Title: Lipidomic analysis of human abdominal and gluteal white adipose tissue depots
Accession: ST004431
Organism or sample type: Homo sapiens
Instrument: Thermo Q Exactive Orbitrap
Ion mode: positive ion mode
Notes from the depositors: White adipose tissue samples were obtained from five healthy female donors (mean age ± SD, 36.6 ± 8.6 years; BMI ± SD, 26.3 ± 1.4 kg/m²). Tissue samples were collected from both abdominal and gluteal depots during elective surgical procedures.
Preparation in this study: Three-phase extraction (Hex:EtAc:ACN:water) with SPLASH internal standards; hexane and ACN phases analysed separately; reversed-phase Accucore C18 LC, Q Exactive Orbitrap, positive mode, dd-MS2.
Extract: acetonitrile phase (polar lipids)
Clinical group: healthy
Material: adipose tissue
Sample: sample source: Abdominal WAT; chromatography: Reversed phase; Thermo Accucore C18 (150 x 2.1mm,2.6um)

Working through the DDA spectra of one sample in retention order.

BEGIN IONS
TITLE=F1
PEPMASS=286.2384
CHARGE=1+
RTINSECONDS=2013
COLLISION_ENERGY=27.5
269.2125 213 C16H29O3+ (NH3 lost)
251.2010 999 C16H27O2+ (H2O + NH3 lost)
233.1902 263 C16H25O+ (2 H2O + NH3 lost)
226.1803 223 C13H24NO2+ (C3H8O lost)
223.2060 224 C15H27O+ (CH5NO2 lost)
215.1799 213 C16H23+ (H9NO3 lost)
155.1433 298 C10H19O+
141.1277 200 C9H17O+
137.1326 112 C10H17+
135.1171 107 C10H15+
107.0861 159 C8H11+
97.0654 105 C6H9O+
96.9654 346
96.9620 138
95.0861 199 C7H11+
81.0706 210 C6H9+
71.0862 240 C5H11+
69.0706 110 C5H9+
END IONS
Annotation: Ion formula C16H32NO3+; adduct and structure open.

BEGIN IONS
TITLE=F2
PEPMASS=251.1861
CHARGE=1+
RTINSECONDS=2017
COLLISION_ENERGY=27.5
233.1907 70
159.0420 67
149.1176 100 C7H17O3+
133.0862 116 C6H13O3+
121.1016 90 C9H13+
117.0915 151 C6H13O2+
109.1017 74 C8H13+
107.0860 96 C8H11+
101.0967 446 C6H13O+
98.9848 169
95.0863 100 C7H11+
93.0706 67 C7H9+
89.0604 332 C4H9O2+
83.0863 91 C6H11+
81.0706 104 C6H9+
59.0500 999 C3H7O+
57.0708 108 C4H9+
57.0343 65 C3H5O+
END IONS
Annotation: Ion C12H27O5+, likely [M+H]+ of C12H26O5; structure open.

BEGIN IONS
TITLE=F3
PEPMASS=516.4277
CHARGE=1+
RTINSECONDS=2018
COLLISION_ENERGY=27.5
495.6631 48
481.3529 86
355.2848 999 C21H39O4+
327.2535 693 C19H35O4+
313.2744 136 C19H37O3+
173.1537 90 C10H21O2+
155.1432 133 C10H19O+
145.1226 218 C8H17O2+
127.1121 663 C8H15O+
123.0809 55 C8H11O+
109.1017 137 C8H13+
96.9644 193
95.0861 185 C7H11+
85.1019 73 C6H13+
81.0706 162 C6H9+
71.0863 165 C5H11+
67.0550 70 C5H7+
57.0708 647 C4H9+
END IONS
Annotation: Ion C29H58NO6+, likely [M+NH4]+ of C29H54O6; structure open.

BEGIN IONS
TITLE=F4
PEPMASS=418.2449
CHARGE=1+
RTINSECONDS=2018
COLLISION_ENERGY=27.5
401.2178 109 C20H33O8+ (NH3 lost)
296.8641 142
282.9062 100
255.1600 86 C14H23O4+
220.9350 138
201.1126 999 C10H17O4+
183.1020 261 C10H15O3+
147.0656 302 C6H11O4+
135.1172 126 C10H15+
133.0861 101 C6H13O3+
129.0550 464 C6H9O3+
111.0445 148 C6H7O2+
101.0604 125 C5H9O2+
96.9653 103
96.9624 121
95.0864 92 C7H11+
90.9772 440
89.0603 161 C4H9O2+
END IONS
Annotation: Ion formula C20H36NO8+; adduct and structure open.

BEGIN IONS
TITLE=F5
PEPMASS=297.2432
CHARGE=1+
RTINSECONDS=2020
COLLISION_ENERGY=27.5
279.2324 640 C18H31O2+ (H2O lost)
250.9393 296
232.9285 414
183.1385 253 C11H19O2+
166.9167 390
141.1277 324 C9H17O+
135.1172 407 C10H15+
123.1173 268 C9H15+
121.1017 348 C9H13+
109.1018 518 C8H13+
107.0860 342 C8H11+
95.0862 999 C7H11+
85.1019 293 C6H13+
81.0706 694 C6H9+
71.0863 503 C5H11+
69.0706 275 C5H9+
67.0551 430 C5H7+
57.0708 463 C4H9+
END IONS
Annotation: Ion formula C18H33O3+; adduct and structure open.

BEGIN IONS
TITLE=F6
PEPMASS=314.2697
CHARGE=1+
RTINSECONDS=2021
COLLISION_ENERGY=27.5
297.2430 231 C18H33O3+ (NH3 lost)
279.2324 999 C18H31O2+ (H2O + NH3 lost)
135.0807 266 C9H11O+
121.1016 417 C9H13+
109.1017 262 C8H13+
107.0860 409 C8H11+
97.1016 270 C7H13+
96.9640 642
95.0862 889 C7H11+
93.0706 328 C7H9+
91.0549 759 C7H7+
89.0605 519
83.0863 358 C6H11+
81.0706 788 C6H9+
72.0897 232
71.0863 494 C5H11+
69.0707 289 C5H9+
57.0708 636 C4H9+
END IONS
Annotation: Ion formula C18H36NO3+; adduct and structure open.

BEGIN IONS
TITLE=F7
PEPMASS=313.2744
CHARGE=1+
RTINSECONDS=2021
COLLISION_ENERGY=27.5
313.2741 409 C19H37O3+ precursor
149.0237 241
123.1171 91 C9H15+
121.1015 94 C9H13+
109.1017 184 C8H13+
97.1017 152 C7H13+
96.9635 84
95.0862 330 C7H11+
91.0549 999 C7H7+
85.1020 175 C6H13+
83.0862 162 C6H11+
81.0706 190 C6H9+
71.0863 342 C5H11+
69.0707 128 C5H9+
67.0550 113 C5H7+
59.0500 79 C3H7O+
57.0708 407 C4H9+
57.0344 76 C3H5O+
END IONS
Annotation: Ion formula C19H37O3+; adduct and structure open. Possibly formed in the source.

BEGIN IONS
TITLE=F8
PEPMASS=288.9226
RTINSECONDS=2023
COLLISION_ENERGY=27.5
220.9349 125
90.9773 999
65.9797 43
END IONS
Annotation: Unassigned.

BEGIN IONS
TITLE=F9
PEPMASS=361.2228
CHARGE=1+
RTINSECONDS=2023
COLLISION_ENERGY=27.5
245.1384 64
189.0761 40
185.0812 428 C9H13O4+
157.0135 67 C6H5O5+
129.0187 999 C5H5O4+
96.9634 50
57.0707 42 C4H9+ (*CCCC)
END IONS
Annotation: C18H32O7, seen as [M+H]+. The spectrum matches Tributyl citrate, CCCCOC(=O)CC(O)(CC(=O)OCCCC)C(=O)OCCCC (MSI level 2). Isomers are not excluded.

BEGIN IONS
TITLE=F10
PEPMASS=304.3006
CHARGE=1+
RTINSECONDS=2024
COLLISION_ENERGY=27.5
304.3003 999 C21H38N+ precursor
212.2376 275 C14H30N+ (C7H8 lost)
182.1180 139
113.0600 16
96.9653 42
91.0549 240 C7H7+
90.9773 15
81.9617 13
66.0011 77
65.9991 46
58.0660 86 C3H8N+
END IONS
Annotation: Benzododecinium, CCCCCCCCCCCC[N+](C)(C)Cc1ccccc1 or a close isomer (C21H38N, [M]+). Class: Benzene and substituted derivatives.
Ranked candidates for C21H38N [M]+: Benzododecinium, CCCCCCCCCCCC[N+](C)(C)Cc1ccccc1, p=96% | something else, p=4%

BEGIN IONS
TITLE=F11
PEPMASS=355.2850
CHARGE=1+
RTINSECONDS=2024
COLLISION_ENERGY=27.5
355.2850 493 C21H39O4+ precursor
127.1122 275 C8H15O+
123.1174 317 C9H15+
121.1017 235 C9H13+
109.1018 722 C8H13+
103.0760 275 C5H11O2+
97.1018 294 C7H13+
96.9659 410
96.9624 430
95.0862 988 C7H11+
90.9772 337
85.1018 260 C6H13+
83.0862 512 C6H11+
81.0706 999 C6H9+
71.0863 788 C5H11+
69.0707 350 C5H9+
67.0551 484 C5H7+
57.0708 966 C4H9+
END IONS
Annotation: Ion formula C21H39O4+; adduct and structure open.

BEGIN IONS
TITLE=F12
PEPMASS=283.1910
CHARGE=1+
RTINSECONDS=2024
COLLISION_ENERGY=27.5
265.1797 158
247.1696 258 C16H23O2+ (2 H2O lost)
232.9284 161
165.1277 194 C11H17O+
149.1176 211 C7H17O3+
133.0863 459
109.1015 355 C8H13+
107.0861 235 C8H11+
107.0709 160 C4H11O3+
105.0341 305 C7H5O+
96.9630 583
95.0862 480 C7H11+
93.0705 196 C7H9+
89.0604 999
83.0862 327 C6H11+
81.0706 432 C6H9+
69.0707 152 C5H9+
67.0550 254 C5H7+
END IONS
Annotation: Ion C16H27O4+, likely [M+H]+ of C16H26O4; structure open.
Ranked candidates for C16H26O4 [M+H]+: [(2E,10E)-12-acetyloxydodeca-2,10-dienyl] acetate, CC(=O)OCC=CCCCCCCC=CCOC(C)=O, p=6% | [(2E,8E)-10-acetyloxy-2,9-dimethyldeca-2,8-dienyl] acetate, CC(=O)OCC(C)=CCCCCC=C(C)COC(C)=O, p=4% | (4-acetyloxycyclododec-2-en-1-yl) acetate, CC(=O)OC1C=CC(OC(C)=O)CCCCCCCC1, p=3% | something else, p=87%

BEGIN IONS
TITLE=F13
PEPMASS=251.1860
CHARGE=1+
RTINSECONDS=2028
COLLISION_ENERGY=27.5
159.0419 70
149.1178 71 C7H17O3+
133.0862 100 C6H13O3+
121.1017 78 C9H13+
117.0915 172 C6H13O2+
107.0861 79 C8H11+
101.0967 404 C6H13O+
98.9848 158
95.0862 69 C7H11+
93.0706 73 C7H9+
89.0604 338 C4H9O2+
83.0862 111 C6H11+
81.0706 88 C6H9+
69.0707 67 C5H9+
67.0550 74 C5H7+
59.0500 999 C3H7O+
57.0708 128 C4H9+
57.0344 76 C3H5O+
END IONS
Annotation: Ion C12H27O5+, likely [M+H]+ of C12H26O5; structure open.

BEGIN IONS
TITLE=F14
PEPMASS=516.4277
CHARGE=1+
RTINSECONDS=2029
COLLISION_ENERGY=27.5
481.3883 69
355.2847 999 C21H39O4+
327.2534 608
313.2738 93
173.1539 74 C10H21O2+
164.9212 67
155.1434 199 C10H19O+
145.1227 230 C8H17O2+
127.1121 747 C8H15O+
109.1018 152 C8H13+
96.9651 102
95.0862 183 C7H11+
85.1019 117 C6H13+
83.0862 86 C6H11+
81.0706 155 C6H9+
71.0864 121 C5H11+
67.0551 60 C5H7+
57.0708 765 C4H9+
END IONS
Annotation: Ion C29H58NO6+, likely [M+NH4]+ of C29H54O6; structure open. Class: Glycerolipids.

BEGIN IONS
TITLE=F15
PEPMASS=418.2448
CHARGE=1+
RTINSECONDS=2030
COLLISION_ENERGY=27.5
399.1725 66
283.1747 70
282.9055 103
272.9264 73
220.9349 136
201.1125 999 C10H17O4+
183.1021 215 C10H15O3+
174.8210 67
171.1019 86 C9H15O3+
147.0656 260 C6H11O4+
135.1171 125 C10H15+
133.0864 108 C6H13O3+
129.0550 311 C6H9O3+
111.0446 151 C6H7O2+
96.9657 134
96.9624 138
90.9772 538
89.0603 250 C4H9O2+
END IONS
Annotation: Ion formula C20H36NO8+; adduct and structure open.

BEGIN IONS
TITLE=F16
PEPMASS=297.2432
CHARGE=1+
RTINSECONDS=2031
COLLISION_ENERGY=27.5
279.2321 684 C18H31O2+ (H2O lost)
261.2224 341 C18H29O+ (2 H2O lost)
250.9396 486
232.9285 450
183.1386 340 C11H19O2+
135.1172 503 C10H15+
123.1172 330 C9H15+
123.0809 288 C8H11O+
121.1017 672 C9H13+
109.1018 726 C8H13+
107.0861 469 C8H11+
97.1018 328 C7H13+
95.0862 999 C7H11+
81.0706 855 C6H9+
71.0863 550 C5H11+
69.0707 419 C5H9+
67.0550 344 C5H7+
57.0708 566 C4H9+
END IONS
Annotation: Ion formula C18H33O3+; adduct and structure open.

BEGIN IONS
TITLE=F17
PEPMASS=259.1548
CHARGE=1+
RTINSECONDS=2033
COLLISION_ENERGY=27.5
259.1523 192 C13H23O5+ precursor
189.0758 38
185.0811 41 C9H13O4+ (C4H10O lost)
129.0186 999 C5H5O4+
96.9653 22
57.0708 57 C4H9+
END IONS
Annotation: Ion C13H23O5+, likely [M+H]+ of C13H22O5; structure open.
Ranked candidates for C13H22O5 [M+H]+: bis(2-methylpropyl) 3-oxopentanedioate, CC(C)COC(=O)CC(=O)CC(=O)OCC(C)C, p=7% | dibutyl 3-oxopentanedioate, CCCCOC(=O)CC(=O)CC(=O)OCCCC, p=7% | dibutyl 2-acetylpropanedioate, CCCCOC(=O)C(C(C)=O)C(=O)OCCCC, p=6% | bis(2-methylpropyl) 2-acetylpropanedioate, CC(=O)C(C(=O)OCC(C)C)C(=O)OCC(C)C, p=5% | something else, p=75%

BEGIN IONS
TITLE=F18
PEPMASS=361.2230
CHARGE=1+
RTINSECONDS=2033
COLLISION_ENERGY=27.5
245.1389 64
189.0760 28
185.0813 443 C9H13O4+
157.0136 60 C6H5O5+
147.0291 22
129.0186 999 C5H5O4+
57.0708 37 C4H9+ (*CCCC)
END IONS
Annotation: Level 2: Tributyl citrate | C18H32O7 | [M+H]+ | CCCCOC(=O)CC(O)(CC(=O)OCCCC)C(=O)OCCCC No standard was run, so an isomer is possible.

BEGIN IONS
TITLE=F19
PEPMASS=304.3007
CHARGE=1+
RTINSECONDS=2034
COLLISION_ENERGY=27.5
304.3004 999 C21H38N+ precursor
212.2378 239 C14H30N+ (C7H8 lost)
182.1178 117
151.0755 13
136.9434 13
113.0602 24
106.9511 15
96.9634 31
91.0549 272 C7H7+
71.9435 13
58.0660 77 C3H8N+
END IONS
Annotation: Benzododecinium, CCCCCCCCCCCC[N+](C)(C)Cc1ccccc1 or a close isomer (C21H38N, [M]+). Class: Benzene and substituted derivatives.
Ranked candidates for C21H38N [M]+: Benzododecinium, CCCCCCCCCCCC[N+](C)(C)Cc1ccccc1, p=97% | something else, p=3%

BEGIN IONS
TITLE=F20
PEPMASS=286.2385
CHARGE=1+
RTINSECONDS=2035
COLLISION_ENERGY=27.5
269.2114 269 C16H29O3+ (NH3 lost)
251.2011 999 C16H27O2+ (H2O + NH3 lost)
233.1901 264 C16H25O+ (2 H2O + NH3 lost)
226.1808 234 C13H24NO2+ (C3H8O lost)
223.2063 356 C15H27O+ (CH5NO2 lost)
215.1801 153 C16H23+ (H9NO3 lost)
155.1435 195 C10H19O+
141.1275 243 C9H17O+
135.1172 101 C10H15+
123.1173 139 C9H15+
121.1018 184 C9H13+
109.1019 145 C8H13+
96.9631 187
95.0861 231 C7H11+
81.0706 206 C6H9+
71.0864 225 C5H11+
67.0550 103 C5H7+
57.0708 155 C4H9+
END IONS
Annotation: Ion formula C16H32NO3+; adduct and structure open.
